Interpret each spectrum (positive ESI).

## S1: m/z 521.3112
55.019   1 / 55.055   4 / 57.035   8 (C3H5O+) / 61.029   1 / 67.055   8 (C5H7+) / 69.071   7 (C5H9+) /
71.086   1 / 81.071   9 (C6H9+) / 83.086   4 / 95.086   10 (C7H11+) / 97.102   2 / 100.113   1 /
105.070   1 / 107.086   1 / 109.102   7 (C8H13+) / 117.034   1 / 117.055   16 (C5H9O3+) / 123.117   1 /
145.029   33 (C9H5O2+) / 149.059   1 / 177.055   100 (C10H9O3+) / 293.101   2 / 327.253   28 (C19H35O4+) / 405.262   1 /
503.301   4 (C29H43O7+ (H2O lost)) / 521.312   5 (precursor)
Assignment: The ion is C29H45O8+. Class: Cinnamic acids and derivatives. (p = 0.97). CE 27.5.

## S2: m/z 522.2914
55.055   3 / 69.071   11 (C5H9+) / 71.050   13 (C4H7O+) / 79.055   7 (C6H7+) / 81.071   48 (C6H9+) / 85.029   10 (C4H5O2+) /
93.070   14 (C7H9+) / 95.086   19 (C7H11+) / 100.112   7 / 105.019   7 (C3H5O4+) / 105.070   36 (C8H9+) / 107.086   19 (C8H11+) /
109.102   34 (C8H13+) / 114.128   3 / 119.086   89 (C9H11+) / 121.101   6 (C9H13+) / 123.117   15 (C9H15+) / 127.039   5 (C6H7O3+) /
127.112   43 (C8H15O+) / 133.101   16 (C10H13+) / 135.117   46 (C10H15+) / 145.050   3 / 147.117   19 (C11H15+) / 149.132   9 (C11H17+) /
161.133   6 (C12H17+) / 203.179   52 (C15H23+) / 221.190   100 (C15H25O+) / 239.200   11
Assignment: Ion C24H44NO11+, likely [M+NH4]+ of C24H40O11; structure open. (p = 0.94). CE 27.5.

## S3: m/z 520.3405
60.082   10 (C3H10N+) / 69.071   1 / 71.074   3 / 86.097   35 (C5H12N+) / 95.086   1 / 104.108   83 (C5H14NO+) /
125.000   16 (C2H6O4P+) / 163.016   1 / 184.073   100 (C5H15NO4P+) / 502.329   6 (C26H49NO6P+ (H2O lost)) / 520.340   71 (precursor)
Assignment: LPC 18:2, C26H50NO7P, [M+H]+; lysophosphatidylcholine by its class-specific fragments. Double-bond position and branching are not determined. CE 27.5.

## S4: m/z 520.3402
60.082   4 (C3H10N+) / 86.097   20 (C5H12N+) / 104.107   2 / 125.000   10 (C2H6O4P+) / 184.074   100 (C5H15NO4P+) / 520.341   17 (precursor)
Assignment: [M+H]+ of LPC 18:2, C26H50NO7P (rule-based lipid annotation). Double-bond position and branching are not determined. CE 27.5.

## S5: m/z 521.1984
60.045   2 / 80.050   4 / 84.045   10 (C4H6NO+) / 96.045   4 / 98.061   12 (C5H8NO+) / 108.045   27 (C6H6NO+) /
109.029   7 (C6H5O2+) / 126.055   100 (C6H8NO2+) / 127.039   3 / 138.055   40 (C7H8NO2+) / 144.066   6 (C6H10NO3+) / 150.055   2 /
168.066   35 (C8H10NO3+) / 186.076   6 (C8H12NO4+) / 228.087   12 (C10H14NO5+) / 246.097   59 (C10H16NO6+) / 276.108   2 / 521.199   2 (precursor)
Assignment: The ion is C21H33N2O13+. (p = 0.98). CE 27.5.
Candidates, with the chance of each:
  (DAG)(NAM)-None, CC(=O)NC1C(OC2C(CO)OC(O)C(NC(C)=O)C2OC(C)C(=O)O)OC(COC(C)=O)C(O)C1O as [M+H-H2O]+ 0.27
  CC(=O)NC1C(OC2C3COC(O3)C(NC(C)=O)C2OC(C)C(=O)O)OC(COC(C)=O)C(O)C1O as [M+H]+ (in silico) 0.09
  not listed 0.64

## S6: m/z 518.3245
60.082   4 (C3H10N+) / 71.074   1 / 86.097   22 (C5H12N+) / 104.108   2 / 125.000   12 (C2H6O4P+) / 184.073   100 (C5H15NO4P+) /
518.325   17 (precursor)
Assignment: Fragments are those of a lysophosphatidylcholine. Mass fits LPC 18:3, C26H48NO7P, as [M+H]+. The chain is known only by its carbons and double bonds. CE 27.5.

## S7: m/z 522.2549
67.055   22 (C5H7+) / 69.034   31 (C4H5O+) / 69.071   21 (C5H9+) / 71.050   15 (C4H7O+) / 81.034   25 (C5H5O+) / 81.071   39 (C6H9+) /
85.029   100 (C4H5O2+) / 87.008   43 (C3H3O3+) / 87.045   15 (C4H7O2+) / 93.071   16 (C7H9+) / 95.086   19 (C7H11+) / 97.029   40 (C5H5O2+) /
99.045   36 (C5H7O2+) / 105.019   43 (C3H5O4+) / 109.029   57 (C6H5O2+) / 109.102   15 (C8H13+) / 119.086   34 (C9H11+) / 123.117   17 (C9H15+) /
127.039   70 (C6H7O3+) / 145.050   16 (C6H9O4+) / 161.132   27 (C12H17+) / 175.148   19 (C13H19+) / 221.153   26 (C14H21O2+) / 231.050   18 (C9H11O7+) /
239.164   69 (C14H23O3+) / 257.175   26 (C14H25O4+) / 451.197   55 (C23H31O9+ (H9NO3 lost)) / 469.208   18 (C23H33O10+ (2 H2O + NH3 lost))
Assignment: Ion C23H40NO12+, likely [M+NH4]+ of C23H36O12; structure open. (p = 0.93). CE 27.5.

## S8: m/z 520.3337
70.066   1 / 87.045   9 (C4H7O2+) / 89.060   100 (C4H9O2+) / 131.070   1 (C6H11O3+) / 133.086   34 (C6H13O3+) / 137.060   6 /
138.063   5 / 144.082   1 / 160.076   2 / 170.097   3 / 171.100   1 / 175.097   1 (C8H15O4+) /
177.113   11 (C8H17O4+) / 186.092   4 / 187.097   4 / 188.102   1 / 221.138   3 (C10H21O5+) / 309.190   1 /
415.256   1 / 459.278   2 / 503.307   56 (C22H47O12+ (NH3 lost)) / 520.333   20 (precursor)
Assignment: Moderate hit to undecaethylene glycol, OCCOCCOCCOCCOCCOCCOCCOCCOCCOCCOCCO; C22H46O12 as [M+NH4]+. The formula is firmer than the structure. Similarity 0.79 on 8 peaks. CE 27.5.

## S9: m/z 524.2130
69.034   1 / 85.029   11 (C4H5O2+) / 97.029   4 / 125.060   2 / 127.039   2 / 131.049   23 (C9H7O+) /
137.060   17 (C8H9O2+) / 145.049   1 / 145.065   5 (C10H9O+) / 149.060   2 / 173.060   39 (C11H9O2+) / 175.076   3 /
180.087   3 / 191.071   6 (C11H11O3+) / 195.081   1 / 223.076   7 (C15H11O2+) / 237.091   8 (C16H13O2+) / 247.076   4 (C17H11O2+) /
255.102   100 (C16H15O3+) / 265.086   5 (C17H13O3+) / 269.117   1 / 279.102   20 (C18H15O3+) / 297.112   94 (C18H17O4+) / 309.114   1 /
315.123   61 (C18H19O5+) / 327.122   7 / 345.134   10 (C19H21O6+)
Assignment: Ion C25H34NO11+, likely [M+NH4]+ of C25H30O11; structure open. (p = 0.80). CE 27.5.
Candidates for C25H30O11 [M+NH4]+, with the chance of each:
  COc1cc(C2Oc3c(OC)cc(C=CCO)cc3C2OC2OC(CO)C(O)C(O)C2O)ccc1O 0.10
  COc1cc(-c2oc3c(O)cc(CCCO)cc3c2CO)ccc1OC1OC(CO)C(O)C(O)C1O 0.03
  not listed 0.87

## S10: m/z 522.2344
67.055   2 / 75.047   2 / 81.035   2 / 81.071   3 / 125.096   5 (C8H13O+) / 127.039   3 /
150.092   2 / 163.039   4 / 203.180   4 (C15H23+) / 231.102   27 (C14H15O3+) / 239.200   10 (C15H27O2+) / 249.112   34 (C14H17O4+) /
291.123   100 (C16H19O5+)
Assignment: Ion C26H36NO10+, likely [M+NH4]+ of C26H32O10; structure open. (p = 0.97). CE 27.5.
Candidates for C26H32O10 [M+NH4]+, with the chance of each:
  COc1cc(C2c3c(cc(OC)c(O)c3OC)CC(COC(C)=O)C2COC(C)=O)cc(OC)c1O 0.46
  not listed 0.54

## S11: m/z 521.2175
70.065   2 / 79.915   2 / 103.065   2 / 108.008   2 / 122.037   2 / 131.049   3 /
137.060   100 (C8H9O2+) / 151.039   4 (C8H7O3+) / 151.075   7 (C9H11O2+) / 161.060   2 / 163.076   8 (C10H11O2+) / 167.071   3 /
170.097   2 / 187.075   7 (C12H11O2+) / 187.095   2 / 283.096   8 (C17H15O4+) / 295.097   7 (C18H15O4+) / 335.127   2 /
353.136   4 / 458.303   2 / 503.206   7 (C30H31O7+ (H2O lost))
Assignment: The ion is C30H33O8+. (p = 0.98). CE 27.5.

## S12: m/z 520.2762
69.034   22 (C4H5O+) / 81.034   24 (C5H5O+) / 81.071   12 (C6H9+) / 85.029   100 (C4H5O2+) / 87.008   31 (C3H3O3+) / 95.086   12 (C7H11+) /
97.029   45 (C5H5O2+) / 99.045   22 (C5H7O2+) / 105.019   39 (C3H5O4+) / 105.070   16 (C8H9+) / 107.086   13 (C8H11+) / 109.029   42 (C6H5O2+) /
114.092   27 / 119.086   14 (C9H11+) / 121.101   11 (C9H13+) / 127.039   73 (C6H7O3+) / 135.117   11 (C10H15+) / 145.050   28 (C6H9O4+) /
145.101   26 (C11H13+) / 159.029   26 (C6H7O5+) / 159.117   26 (C12H15+) / 177.164   13 (C13H21+) / 201.164   66 (C15H21+) / 219.174   62 (C15H23O+) /
231.050   16 (C9H11O7+) / 237.185   70 (C15H25O2+) / 255.195   13 (C15H27O3+) / 467.228   16 (C24H35O9+ (2 H2O + NH3 lost))
Assignment: The ion is C24H42NO11+. (p = 1.00). CE 27.5.

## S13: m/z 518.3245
60.082   15 (C3H10N+) / 67.055   1 / 71.074   1 / 81.071   1 / 86.097   42 (C5H12N+) / 93.071   1 /
104.108   98 (C5H14NO+) / 125.000   18 (C2H6O4P+) / 184.073   100 (C5H15NO4P+) / 500.313   7 (C26H47NO6P+ (H2O lost)) / 518.324   68 (precursor)
Assignment: LPC 18:3, C26H48NO7P, [M+H]+; lysophosphatidylcholine by its class-specific fragments. CE 27.5.

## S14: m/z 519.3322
95.086   27 (C7H11+) / 105.070   25 (C8H9+) / 107.086   38 (C8H11+) / 119.086   60 (C9H11+) / 121.102   10 / 131.086   31 (C10H11+) /
133.101   54 (C10H13+) / 135.117   26 / 145.101   29 (C11H13+) / 147.117   48 (C11H15+) / 159.117   18 / 161.133   19 (C12H17+) /
163.148   28 / 173.133   52 (C13H17+) / 175.148   40 (C13H19+) / 185.133   21 / 187.148   87 (C14H19+) / 191.143   29 (C13H19O+) /
199.148   19 / 201.164   73 (C15H21+) / 203.143   26 / 391.300   21 / 409.310   28 / 437.304   42 /
455.315   100 (C29H43O4+ (CH2O2 + H2O lost)) / 473.327   51 / 483.308   24 / 501.319   23
Assignment: C30H46O7, [M+H]+: Bartogenic Acid or an isomer (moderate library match). C12(C)CC(O)C(O)C(C)(C(=O)O)C1CCC1(C)C2CC=C2C3C(O)C(C)(C)CCC3(C(=O)O)CCC21C. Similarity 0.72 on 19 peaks. CE 27.5.

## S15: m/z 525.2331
103.055   1 / 107.050   1 / 131.049   10 (C9H7O+) / 137.060   18 (C8H9O2+) / 151.076   4 (C9H11O2+) / 163.075   41 (C10H11O2+) /
175.075   1 / 177.091   100 (C11H13O2+) / 195.102   7 (C11H15O3+) / 221.117   24 (C13H17O3+) / 221.138   1 / 223.075   3 /
224.079   1 / 229.086   1 / 255.102   8 (C16H15O3+) / 256.106   12 / 298.116   4 / 315.123   4 (C18H19O5+) /
316.126   11 / 345.170   3 / 429.278   1
Assignment: Ion C26H37O11+, likely [M+H]+ of C26H36O11; structure open. (p = 0.91). CE 27.5.
Candidates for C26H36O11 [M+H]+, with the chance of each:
  Secoisolariciresinol monoglucoside, COc1cc(CC(CO)C(COC2OC(CO)C(O)C(O)C2O)Cc2ccc(O)c(OC)c2)ccc1O 0.12
  not listed 0.88

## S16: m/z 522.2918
57.071   5 (C4H9+) / 67.055   12 (C5H7+) / 69.034   6 (C4H5O+) / 81.034   6 (C5H5O+) / 81.071   11 (C6H9+) / 85.029   18 (C4H5O2+) /
85.066   100 (C5H9O+) / 93.071   8 (C7H9+) / 95.086   16 (C7H11+) / 97.029   8 (C5H5O2+) / 97.065   7 (C6H9O+) / 104.071   5 /
105.019   5 (C3H5O4+) / 105.070   7 (C8H9+) / 107.086   12 (C8H11+) / 109.029   7 (C6H5O2+) / 109.102   8 (C8H13+) / 119.086   9 (C9H11+) /
121.101   9 (C9H13+) / 127.040   10 (C6H7O3+) / 133.102   5 (C10H13+) / 135.117   9 (C10H15+) / 147.117   5 (C11H15+) / 163.148   7 (C12H19+) /
199.169   8 (C12H23O2+) / 211.132   6 / 221.191   7 (C15H25O+) / 239.201   16 (C15H27O2+)
Assignment: Ion C24H44NO11+, likely [M+NH4]+ of C24H40O11; structure open. (p = 0.93). CE 27.5.

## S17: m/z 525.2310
72.082   1 / 79.055   1 (C6H7+) / 81.071   2 (C6H9+) / 85.029   1 (C4H5O2+) / 95.086   2 (C7H11+) / 97.065   1 (C6H9O+) /
100.113   9 / 105.070   1 (C8H9+) / 107.086   1 (C8H11+) / 109.101   2 (C8H13+) / 114.091   4 / 114.128   1 /
145.101   2 (C11H13+) / 161.132   1 (C12H17+) / 170.097   6 / 193.086   1 (C11H13O3+) / 245.062   2 / 259.166   2 /
266.806   1 / 277.178   8 (C15H26NaO3+) / 289.053   15 (C9H14NaO9+) / 319.187   1 / 421.219   2 / 439.231   13 (C21H36NaO8+ (C3H2O3 lost)) /
463.229   2 / 481.241   17 (C23H38NaO9+ (CO2 lost)) / 507.224   1 / 525.230   100 (precursor)
Assignment: Ion C24H38NaO11+, likely [M+Na]+ of C24H38O11; structure open. (p = 0.93). CE 27.5.

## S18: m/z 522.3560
60.082   4 / 86.097   22 (C5H12N+) / 104.108   2 / 125.000   10 (C2H6O4P+) / 184.074   100 (C5H15NO4P+) / 504.348   2 /
522.356   18 (precursor)
Assignment: LPC 18:1, C26H52NO7P, [M+H]+; lysophosphatidylcholine by its class-specific fragments. Double-bond position and branching are not determined. CE 27.5.

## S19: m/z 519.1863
167.070   5 (C9H11O3+) / 205.086   4 / 215.069   3 / 247.076   2 / 260.082   8 / 261.091   4 (C18H13O2+) /
263.071   4 / 264.078   3 / 277.086   2 / 278.093   5 / 288.076   6 / 291.065   5 /
305.080   7 / 306.089   25 (C19H14O4+•) / 307.094   6 / 320.104   4 / 321.112   20 (C20H17O4+) / 323.092   5 (C19H15O5+) /
334.083   6 / 335.091   13 / 349.107   15 / 350.116   4 / 351.086   16 / 366.110   20 (C21H18O6+•) /
381.133   100 (C22H21O6+) / 399.144   28 (C22H23O7+) / 409.128   3 / 441.154   9 (C24H25O8+ (C2H6O3 lost))
Assignment: Ion C26H31O11+, likely [M+H]+ of C26H30O11; structure open. (p = 0.98). CE 27.5.

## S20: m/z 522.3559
60.082   12 (C3H10N+) / 69.071   1 / 71.074   2 / 86.097   37 (C5H12N+) / 104.108   81 (C5H14NO+) / 125.000   15 (C2H6O4P+) /
184.074   100 (C5H15NO4P+) / 504.347   5 (C26H51NO6P+ (H2O lost)) / 522.356   54 (precursor)
Assignment: Lipid: LPC 18:1 (C26H52NO7P, [M+H]+). CE 27.5.

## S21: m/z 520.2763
67.055   15 (C5H7+) / 69.034   13 (C4H5O+) / 79.055   10 (C6H7+) / 81.071   100 (C6H9+) / 85.029   44 (C4H5O2+) / 87.008   15 (C3H3O3+) /
93.070   18 (C7H9+) / 95.086   86 (C7H11+) / 97.029   14 (C5H5O2+) / 105.019   34 (C3H5O4+) / 107.086   32 (C8H11+) / 109.102   52 (C8H13+) /
121.101   30 (C9H13+) / 123.117   27 (C9H15+) / 127.040   32 (C6H7O3+) / 135.117   10 (C10H15+) / 145.050   16 (C6H9O4+) / 145.101   15 (C11H13+) /
159.029   10 (C6H7O5+) / 159.117   14 (C12H15+) / 161.133   18 (C12H17+) / 163.148   19 (C12H19+) / 201.164   29 (C15H21+) / 219.174   39 (C15H23O+) /
231.050   16 (C9H11O7+) / 237.185   79 (C15H25O2+) / 249.061   11 (C9H13O8+) / 284.097   11 (C9H18NO9+)
Assignment: Ion C24H42NO11+, likely [M+NH4]+ of C24H38O11; structure open. (p = 0.94). CE 27.5.

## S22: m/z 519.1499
107.050   48 (C7H7O+) / 149.060   16 (C9H9O2+) / 165.055   28 (C9H9O3+) / 177.055   64 (C10H9O3+) / 229.087   1 / 271.096   100 (C16H15O4+) /
519.151   15 (precursor)
Assignment: Formula only (level 4): C25H26O12, [M+H]+. CE 27.5.

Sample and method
Source given for the study: Selaginella moellendorffii
Acquired on: Q Exactive
Dataset: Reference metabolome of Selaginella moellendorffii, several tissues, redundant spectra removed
